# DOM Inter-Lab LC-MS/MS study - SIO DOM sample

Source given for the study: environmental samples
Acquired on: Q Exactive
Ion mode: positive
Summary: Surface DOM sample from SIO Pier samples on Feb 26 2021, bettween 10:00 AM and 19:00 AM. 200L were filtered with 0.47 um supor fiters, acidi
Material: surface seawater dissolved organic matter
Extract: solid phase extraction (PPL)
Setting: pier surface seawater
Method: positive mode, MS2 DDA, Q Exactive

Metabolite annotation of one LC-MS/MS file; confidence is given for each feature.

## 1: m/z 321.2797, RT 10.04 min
Moderate [10-50%]: 303.2687 [C21H35O+] 303.2322 289.2162 149.1325 [C11H17+] 139.1117 [C9H15O+] 137.1324 [C10H17+] 137.0960 [C9H13O+] 135.1167 [C10H15+] 123.1169 [C9H15+] 123.0805 121.1013 111.0808 [C7H11O+] 107.0859 [C8H11+] 97.1015 [C7H13+] 97.0650 [C6H9O+] 95.0858 [C7H11+] 83.0857 [C6H11+] 81.0701 [C6H9+] 69.0699 [C5H9+] 57.0701 [C4H9+]. Intense [above 50% of base peak]: 321.2794 [precursor] 109.1015 [C8H13+].
Call: Composition C21H37O2+; not identified further.

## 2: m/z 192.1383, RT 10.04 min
Faint [below 10%]: 174.0905 128.0192 119.0489 108.9045 105.0702 [C8H9+]. Moderate [10-50%]: 133.0647 [C9H9O+] 58.0653 [C3H8N+]. Intense [above 50% of base peak]: 192.1380 [precursor].
Call: Composition C12H18NO+; not identified further.
Candidates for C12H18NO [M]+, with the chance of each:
  (4-acetylphenyl)methyl-trimethylazanium, CC(=O)c1ccc(C[N+](C)(C)C)cc1: 30%
  other: 70%

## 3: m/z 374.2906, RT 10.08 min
Faint [below 10%]: 83.0856 [C6H11+]. Moderate [10-50%]: 325.2377 [C19H33O4+] 275.2006 [C18H27O2+] 265.2164 [C17H29O2+] 223.2054 [C15H27O+] 169.0860 [C9H13O3+] 123.1170 [C9H15+] 123.0806 121.1013 113.0599 [C6H9O2+] 111.0443 [C6H7O2+] 109.1013 [C8H13+] 109.0650 [C7H9O+] 107.0858 [C8H11+] 101.0600 [C5H9O2+] 99.0444 [C5H7O2+] 97.0651 [C6H9O+] 95.0858 [C7H11+] 81.0700 [C6H9+] 69.0699 [C5H9+]. Intense [above 50% of base peak]: 311.2220 [C18H31O4+] 293.2112 [C18H29O3+].
Call: Composition C20H40NO5+; not identified further.

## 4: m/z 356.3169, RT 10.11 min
Moderate [10-50%]: 303.2694 [C21H35O+] 191.1793 [C14H23+] 163.1477 [C12H19+] 151.1481 [C11H19+] 149.1328 [C11H17+] 137.1322 [C10H17+] 137.0961 [C9H13O+] 123.1169 [C9H15+] 121.1013 111.1169 [C8H15+] 111.0807 [C7H11O+] 107.0860 [C8H11+] 97.1014 [C7H13+] 97.0650 [C6H9O+] 95.0857 [C7H11+] 83.0857 [C6H11+] 81.0700 [C6H9+] 69.0699 [C5H9+] 57.0702 [C4H9+]. Intense [above 50% of base peak]: 339.2894 [C21H39O3+] 321.2789 [C21H37O2+] 109.1014 [C8H13+].
Call: Likely formula C21H38O3 ([M+NH4]+, ion C21H42NO3+).

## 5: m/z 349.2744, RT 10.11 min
Faint [below 10%]: 191.1423 [C13H19O+] 149.1323 [C11H17+] 147.1168 [C11H15+] 137.0960 [C9H13O+] 119.0856 [C9H11+] 97.0651 [C6H9O+] 93.0701 [C7H9+] 57.0702 [C4H9+]. Moderate [10-50%]: 349.2750 [precursor] 303.2679 [C21H35O+] 135.1168 [C10H15+] 133.1010 [C10H13+] 123.1169 [C9H15+] 123.0804 121.1013 109.1014 [C8H13+] 107.0859 [C8H11+] 95.0858 [C7H11+] 83.0856 [C6H11+] 81.0700 [C6H9+] 69.0699 [C5H9+]. Intense [above 50% of base peak]: 331.2633 [C22H35O2+].
Call: Composition C22H37O3+; not identified further.
Candidates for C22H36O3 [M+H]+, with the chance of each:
  CC=Cc1oc(CCCCCCCCCCCCC(=O)O)c(C)c1C (in silico): 6%
  CCCC=Cc1oc(CCCCCCCCCCC(=O)O)c(C)c1C: 6%
  other: 88%

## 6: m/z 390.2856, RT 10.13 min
Moderate [10-50%]: 359.2426 [C19H35O6+] 213.1848 [C13H25O2+] 181.1583 [C12H21O+] 169.0859 [C9H13O3+] 163.1481 [C12H19+] 147.0654 [C6H11O4+] 129.0546 [C6H9O3+] 123.0805 121.1014 115.0755 [C6H11O2+] 113.0599 [C6H9O2+] 109.1015 [C8H13+] 109.0650 [C7H9O+] 101.0601 [C5H9O2+] 99.0443 [C5H7O2+] 97.0651 [C6H9O+] 95.0857 [C7H11+] 83.0492 [C5H7O+] 55.0545 [C4H7+]. Intense [above 50% of base peak]: 161.0809 [C7H13O4+] 143.0703 [C7H11O3+] 111.0443 [C6H7O2+].
Call: Likely formula C20H36O6 ([M+NH4]+, ion C20H40NO6+).

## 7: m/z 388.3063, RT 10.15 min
Moderate [10-50%]: 347.0831 279.2326 [C18H31O2+] 261.2213 [C18H29O+] 243.2112 [C18H27+] 169.0862 [C9H13O3+] 149.1325 [C11H17+] 137.1323 [C10H17+] 135.1167 [C10H15+] 123.1170 [C9H15+] 121.1013 97.0651 [C6H9O+] 89.0599 83.0857 [C6H11+] 81.0700 [C6H9+] 69.0699 [C5H9+] 67.0543 [C5H7+]. Intense [above 50% of base peak]: 339.2532 [C20H35O4+] 307.2271 [C19H31O3+] 293.2476 [C19H33O2+] 289.2162 [C19H29O2+] 109.1014 [C8H13+] 95.0858 [C7H11+].
Call: Likely formula C21H38O5 ([M+NH4]+, ion C21H42NO5+).

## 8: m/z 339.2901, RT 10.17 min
Moderate [10-50%]: 339.2892 [precursor] 163.1478 [C12H19+] 151.1479 [C11H19+] 149.1324 [C11H17+] 139.1115 [C9H15O+] 137.1323 [C10H17+] 137.0960 [C9H13O+] 135.1168 [C10H15+] 123.0805 121.1012 116.0529 111.0805 [C7H11O+] 107.0858 [C8H11+] 97.1013 [C7H13+] 83.0856 [C6H11+] 81.0700 [C6H9+] 69.0699 [C5H9+] 57.0701 [C4H9+]. Intense [above 50% of base peak]: 321.2787 [C21H37O2+] 123.1168 [C9H15+] 109.1013 [C8H13+] 95.0857 [C7H11+].
Call: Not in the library, but it fragments like FA 18:1 offset by +56.0262 = +C3H4O. Likely C21H38O3, observed as [M+H]+. The scaffold is a hypothesis. Co-elutes with 4, which gives this ion as a fragment: possibly formed in the source.

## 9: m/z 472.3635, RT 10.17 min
Moderate [10-50%]: 398.9409 169.0858 [C9H13O3+] 121.1013 107.0857 [C8H11+] 99.0445 [C5H7O2+] 93.0702 [C7H9+] 85.1012 [C6H13+]. Intense [above 50% of base peak]: 315.1807 [C16H27O6+] 165.0908 [C10H13O2+] 133.0860 123.1171 [C9H15+] 123.0806 121.0649 [C8H9O+] 109.1015 [C8H13+] 97.0651 [C6H9O+] 95.0858 [C7H11+] 89.0599 83.0856 [C6H11+] 81.0699 [C6H9+] 71.0856 [C5H11+] 69.0699 [C5H9+] 57.0702 [C4H9+].
Call: Composition C26H50NO6+; not identified further.

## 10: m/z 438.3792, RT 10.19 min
Faint [below 10%]: 121.1016 113.0602 [C6H9O2+] 101.0600 [C5H9O2+] 99.1171 [C7H15+] 83.0856 [C6H11+] 81.0700 [C6H9+] 69.0699 [C5H9+] 55.0544 [C4H7+]. Moderate [10-50%]: 239.1490 [C10H23O6+] 210.1855 [C13H24NO+] 177.1123 123.0804 109.1014 [C8H13+] 99.0443 [C5H7O2+] 97.0651 [C6H9O+] 95.0858 [C7H11+] 85.1013 [C6H13+]. Intense [above 50% of base peak]: 421.3520 [C23H49O6+] 133.0859 89.0599 71.0855 [C5H11+] 57.0701 [C4H9+].
Call: Likely formula C23H48O6 ([M+NH4]+, ion C23H52NO6+).
Candidates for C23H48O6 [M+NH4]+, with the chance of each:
  2-[2-[2-[2-(2-tridecoxyethoxy)ethoxy]ethoxy]ethoxy]ethanol, CCCCCCCCCCCCCOCCOCCOCCOCCOCCO: 30%
  other: 70%

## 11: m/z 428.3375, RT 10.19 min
Moderate [10-50%]: 411.3086 271.1540 [C14H23O5+] 165.0906 [C10H13O2+] 151.1113 [C10H15O+] 133.1012 [C10H13+] 127.1117 [C8H15O+] 123.1170 [C9H15+] 123.0803 121.1013 121.0648 [C8H9O+] 107.0858 [C8H11+] 97.0648 [C6H9O+] 95.0858 [C7H11+] 89.0599 85.1014 [C6H13+] 83.0857 [C6H11+] 81.0700 [C6H9+] 71.0855 [C5H11+] 69.0699 [C5H9+] 57.0701 [C4H9+]. Intense [above 50% of base peak]: 201.1481 [C11H21O3+] 109.1014 [C8H13+].
Call: Likely formula C24H42O5 ([M+NH4]+, ion C24H46NO5+).

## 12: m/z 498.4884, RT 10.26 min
Faint [below 10%]: 137.0958 [C9H13O+] 123.1168 [C9H15+] 123.0804 121.1015 109.0652 [C7H9O+] 107.0860 [C8H11+] 97.1014 [C7H13+] 97.0651 [C6H9O+] 83.0856 [C6H11+] 81.0700 [C6H9+] 71.0856 [C5H11+] 69.0699 [C5H9+] 57.0701 [C4H9+]. Moderate [10-50%]: 298.3109 [C19H40NO+] 270.2791 [C17H36NO+] 255.2319 [C16H31O2+] 227.2006 [C14H27O2+] 109.1013 [C8H13+] 102.0551 [C4H8NO2+] 95.0857 [C7H11+] 88.0758 [C4H10NO+]. Intense [above 50% of base peak]: 498.4875 [precursor].
Call: Level 4: C31H64NO3+.
